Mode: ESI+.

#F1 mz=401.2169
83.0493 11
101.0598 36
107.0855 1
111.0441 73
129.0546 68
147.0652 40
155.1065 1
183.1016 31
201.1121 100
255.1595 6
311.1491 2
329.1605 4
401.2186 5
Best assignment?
Composition C20H33O8+; not identified further. Retention 9 s.

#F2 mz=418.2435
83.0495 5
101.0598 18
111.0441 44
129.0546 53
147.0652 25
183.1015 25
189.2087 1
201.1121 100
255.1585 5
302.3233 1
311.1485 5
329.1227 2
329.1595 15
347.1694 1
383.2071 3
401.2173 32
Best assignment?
Neutral losses: H3N (ammonia) to 401.2173. [M+NH4]+ of C20H32O8. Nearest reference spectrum (AA-BD)2 cylic, O=C1CCCCC(=O)OCCCCOC(=O)CCCCC(=O)OCCCCO1; the fit is partial, so an isomer is as likely. Retention 30 s.

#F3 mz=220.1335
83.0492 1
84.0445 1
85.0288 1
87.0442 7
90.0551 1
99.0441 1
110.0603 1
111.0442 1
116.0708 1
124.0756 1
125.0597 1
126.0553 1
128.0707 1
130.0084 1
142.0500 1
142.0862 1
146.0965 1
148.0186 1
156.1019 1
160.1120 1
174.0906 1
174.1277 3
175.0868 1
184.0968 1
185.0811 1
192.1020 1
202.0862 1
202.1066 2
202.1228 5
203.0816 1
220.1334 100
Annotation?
Fragment formulas: 202.1228 C13H16NO+, 174.1277 C12H16N+, 90.0551 C3H8NO2+, 87.0442 C4H7O2+. Composition C13H18NO2+; not identified further. Retention 46 s.

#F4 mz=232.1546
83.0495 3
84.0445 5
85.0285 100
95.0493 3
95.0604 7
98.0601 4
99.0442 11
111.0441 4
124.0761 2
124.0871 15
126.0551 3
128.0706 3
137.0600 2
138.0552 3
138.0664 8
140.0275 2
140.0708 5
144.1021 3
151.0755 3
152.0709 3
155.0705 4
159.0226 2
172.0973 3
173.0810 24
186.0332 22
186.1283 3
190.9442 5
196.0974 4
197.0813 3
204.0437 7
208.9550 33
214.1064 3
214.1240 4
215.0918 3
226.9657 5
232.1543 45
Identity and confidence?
Fragments are those of a acylcarnitine. Mass fits CAR 4:0, C11H21NO4, as [M+H]+. The spectrum gives chain length, not branching or attachment site. Retention 52 s.

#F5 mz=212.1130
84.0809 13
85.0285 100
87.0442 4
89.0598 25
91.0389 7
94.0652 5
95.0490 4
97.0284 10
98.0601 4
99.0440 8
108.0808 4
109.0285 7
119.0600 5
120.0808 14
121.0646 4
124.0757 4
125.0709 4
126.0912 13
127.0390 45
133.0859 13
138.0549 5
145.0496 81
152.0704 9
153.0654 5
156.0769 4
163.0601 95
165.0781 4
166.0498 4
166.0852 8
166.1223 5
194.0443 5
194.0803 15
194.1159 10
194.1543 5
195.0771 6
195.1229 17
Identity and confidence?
Fragment formulas: 163.0601 C6H11O5+, 145.0496 C6H9O4+, 127.0390 C6H7O3+, 85.0285 C4H5O2+. Likely formula C7H14O6 ([M+NH4]+, ion C7H18NO6+). Retention 56 s.

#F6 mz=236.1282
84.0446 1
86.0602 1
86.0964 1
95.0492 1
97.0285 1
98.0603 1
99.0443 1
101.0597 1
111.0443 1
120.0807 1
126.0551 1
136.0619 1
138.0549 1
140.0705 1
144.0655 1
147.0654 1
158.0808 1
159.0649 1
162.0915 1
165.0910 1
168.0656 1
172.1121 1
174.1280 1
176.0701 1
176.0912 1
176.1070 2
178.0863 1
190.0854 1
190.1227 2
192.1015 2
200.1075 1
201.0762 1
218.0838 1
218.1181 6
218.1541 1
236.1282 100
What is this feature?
Composition C13H18NO3+; not identified further. Retention 59 s.

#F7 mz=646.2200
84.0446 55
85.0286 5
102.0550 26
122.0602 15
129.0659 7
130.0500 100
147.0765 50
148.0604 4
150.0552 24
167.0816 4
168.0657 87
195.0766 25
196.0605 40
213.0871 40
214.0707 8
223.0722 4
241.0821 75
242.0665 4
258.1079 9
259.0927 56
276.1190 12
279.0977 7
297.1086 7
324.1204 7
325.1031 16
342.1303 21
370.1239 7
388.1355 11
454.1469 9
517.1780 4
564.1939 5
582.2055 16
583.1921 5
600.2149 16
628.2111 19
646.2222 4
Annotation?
Peaks explained: 259.0927 C10H15N2O6+, 241.0821 C10H13N2O5+, 168.0657 C8H10NO3+, 147.0765 C5H11N2O3+, 130.0500 C5H8NO3+, 84.0446 C4H6NO+. Likely formula C25H35N5O15 ([M+H]+, ion C25H36N5O15+). Retention 59 s.

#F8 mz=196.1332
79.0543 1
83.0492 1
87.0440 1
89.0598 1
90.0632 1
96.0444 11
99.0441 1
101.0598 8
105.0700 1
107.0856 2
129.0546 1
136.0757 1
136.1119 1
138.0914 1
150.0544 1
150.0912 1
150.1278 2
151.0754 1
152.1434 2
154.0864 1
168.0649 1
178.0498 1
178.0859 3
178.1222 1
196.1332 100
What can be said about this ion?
Fragments: 178.1222 C11H16NO+, 152.1434 C10H18N+, 150.1278 C10H16N+, 107.0856 C8H11+, 101.0598 C5H9O2+, 96.0444 C5H6NO+. Composition C11H18NO2+; not identified further. Retention 61 s.

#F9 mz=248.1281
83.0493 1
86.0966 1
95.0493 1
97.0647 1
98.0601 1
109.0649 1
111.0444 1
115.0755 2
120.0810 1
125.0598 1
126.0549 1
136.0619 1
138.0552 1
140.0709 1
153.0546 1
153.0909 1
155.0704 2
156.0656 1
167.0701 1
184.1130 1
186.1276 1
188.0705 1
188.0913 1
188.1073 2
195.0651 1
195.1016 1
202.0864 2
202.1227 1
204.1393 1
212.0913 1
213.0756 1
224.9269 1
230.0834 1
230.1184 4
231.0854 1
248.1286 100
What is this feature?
Main product ions: 230.1184 C14H16NO2+, 202.0864 C12H12NO2+. Composition C14H18NO3+; not identified further. Retention 63 s.
Structure candidates for C14H17NO3 [M+H]+, most likely first: O=C1CC2CCCCC23C2=CC(O)OC2=CCN13 (16%) | none of these (84%)

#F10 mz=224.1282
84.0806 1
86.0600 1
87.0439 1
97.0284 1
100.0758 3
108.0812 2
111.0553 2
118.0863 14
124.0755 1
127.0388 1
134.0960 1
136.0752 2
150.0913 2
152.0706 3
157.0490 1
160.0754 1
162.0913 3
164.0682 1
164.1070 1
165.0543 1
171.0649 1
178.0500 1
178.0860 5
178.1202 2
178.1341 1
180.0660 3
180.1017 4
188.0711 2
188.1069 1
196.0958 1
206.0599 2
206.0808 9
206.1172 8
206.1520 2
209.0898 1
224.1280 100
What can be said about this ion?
Fragments: 206.1172 C12H16NO2+, 180.1017 C10H14NO2+, 178.0860 C10H12NO2+, 162.0913 C10H12NO+, 118.0863 C5H12NO2+, 100.0758 C5H10NO+. Composition C12H18NO3+; not identified further. Retention 66 s.

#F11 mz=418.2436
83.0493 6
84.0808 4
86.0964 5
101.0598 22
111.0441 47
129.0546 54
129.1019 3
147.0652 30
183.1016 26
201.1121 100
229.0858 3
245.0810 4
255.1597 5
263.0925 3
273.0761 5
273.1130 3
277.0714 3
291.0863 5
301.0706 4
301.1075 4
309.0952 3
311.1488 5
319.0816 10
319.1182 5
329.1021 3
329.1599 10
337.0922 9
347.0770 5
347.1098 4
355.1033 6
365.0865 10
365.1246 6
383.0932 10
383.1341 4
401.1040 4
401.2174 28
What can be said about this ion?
Assigned ions: 401.2174 C20H33O8+, 201.1121 C10H17O4+, 183.1016 C10H15O3+, 147.0652 C6H11O4+, 129.0546 C6H9O3+, 111.0441 C6H7O2+. Composition C20H36NO8+; not identified further. Retention 68 s.

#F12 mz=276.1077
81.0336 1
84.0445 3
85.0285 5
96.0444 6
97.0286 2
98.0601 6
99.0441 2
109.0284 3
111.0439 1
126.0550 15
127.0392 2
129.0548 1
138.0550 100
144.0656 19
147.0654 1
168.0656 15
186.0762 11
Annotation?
Fragment formulas: 168.0656 C8H10NO3+, 144.0656 C6H10NO3+, 138.0550 C7H8NO2+. Composition C11H18NO7+; not identified further. Retention 69 s.

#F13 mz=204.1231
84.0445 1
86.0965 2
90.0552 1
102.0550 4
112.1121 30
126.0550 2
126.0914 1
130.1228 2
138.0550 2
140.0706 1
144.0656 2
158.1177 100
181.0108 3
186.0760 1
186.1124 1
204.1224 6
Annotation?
Fragment formulas: 158.1177 C8H16NO2+, 112.1121 C7H14N+, 102.0550 C4H8NO2+. Composition C9H18NO4+; not identified further. Retention 72 s.

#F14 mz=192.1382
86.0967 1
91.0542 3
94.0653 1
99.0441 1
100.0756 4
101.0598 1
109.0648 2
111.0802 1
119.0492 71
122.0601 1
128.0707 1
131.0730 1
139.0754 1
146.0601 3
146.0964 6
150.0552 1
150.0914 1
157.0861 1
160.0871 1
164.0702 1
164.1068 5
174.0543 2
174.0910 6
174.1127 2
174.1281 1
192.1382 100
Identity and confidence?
Fragments: 164.1068 C10H14NO+, 146.0964 C10H12N+, 119.0492 C8H7O+, 100.0756 C5H10NO+. Composition C12H18NO+; not identified further. Likely class: Benzene and substituted derivatives. Retention 72 s.

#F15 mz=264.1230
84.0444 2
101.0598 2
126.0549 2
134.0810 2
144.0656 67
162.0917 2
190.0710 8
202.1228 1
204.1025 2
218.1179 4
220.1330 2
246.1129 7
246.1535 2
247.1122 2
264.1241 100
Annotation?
Assigned ions: 246.1129 C14H16NO3+, 218.1179 C13H16NO2+, 144.0656 C6H10NO3+. Likely formula C14H17NO4 ([M+H]+, ion C14H18NO4+). Retention 73 s.
Structure candidates for C14H17NO4 [M+H]+, most likely first: 2-morpholin-4-yl-4-oxo-4-phenylbutanoic acid, O=C(CC(C(=O)O)N1CCOCC1)c1ccccc1 (31%) | none of these (69%)

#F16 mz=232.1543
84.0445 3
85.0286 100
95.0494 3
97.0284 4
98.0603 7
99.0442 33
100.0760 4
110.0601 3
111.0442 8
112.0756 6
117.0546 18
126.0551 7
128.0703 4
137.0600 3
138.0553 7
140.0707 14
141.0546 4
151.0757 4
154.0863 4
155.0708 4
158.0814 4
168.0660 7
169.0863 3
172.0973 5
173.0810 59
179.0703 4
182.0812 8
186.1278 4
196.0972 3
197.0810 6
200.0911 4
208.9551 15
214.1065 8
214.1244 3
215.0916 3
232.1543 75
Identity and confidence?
Main product ions: 173.0810 C8H13O4+, 99.0442 C5H7O2+, 85.0286 C4H5O2+. Lipid: CAR 4:0 (C11H21NO4, [M+H]+). The spectrum gives chain length, not branching or attachment site. Retention 76 s.

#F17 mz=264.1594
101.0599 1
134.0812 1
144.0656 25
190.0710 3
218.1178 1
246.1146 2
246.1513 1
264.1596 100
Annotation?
Composition C15H22NO3+; not identified further. Retention 79 s.

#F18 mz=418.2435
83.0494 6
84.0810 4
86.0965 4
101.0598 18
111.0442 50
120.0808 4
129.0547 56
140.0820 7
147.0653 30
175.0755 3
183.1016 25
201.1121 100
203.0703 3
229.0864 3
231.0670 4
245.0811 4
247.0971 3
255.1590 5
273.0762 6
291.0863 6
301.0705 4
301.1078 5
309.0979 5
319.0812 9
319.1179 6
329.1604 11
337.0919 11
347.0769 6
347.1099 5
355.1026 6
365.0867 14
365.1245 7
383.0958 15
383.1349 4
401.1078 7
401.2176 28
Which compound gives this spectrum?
Assigned ions: 201.1121 C10H17O4+, 129.0547 C6H9O3+, 111.0442 C6H7O2+. Composition C20H36NO8+; not identified further. Retention 94 s.

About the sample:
Source given for the study: environmental samples
Mass spectrometer: Q Exactive
Study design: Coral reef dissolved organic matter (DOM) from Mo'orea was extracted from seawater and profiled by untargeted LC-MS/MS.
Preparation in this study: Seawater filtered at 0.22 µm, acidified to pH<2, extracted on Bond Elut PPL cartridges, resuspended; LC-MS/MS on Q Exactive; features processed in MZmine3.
Material: seawater DOM (PPL extract)
Setting: coral reef, Mo'orea
Method: Q Exactive LC-MS/MS, PPL extract
Study: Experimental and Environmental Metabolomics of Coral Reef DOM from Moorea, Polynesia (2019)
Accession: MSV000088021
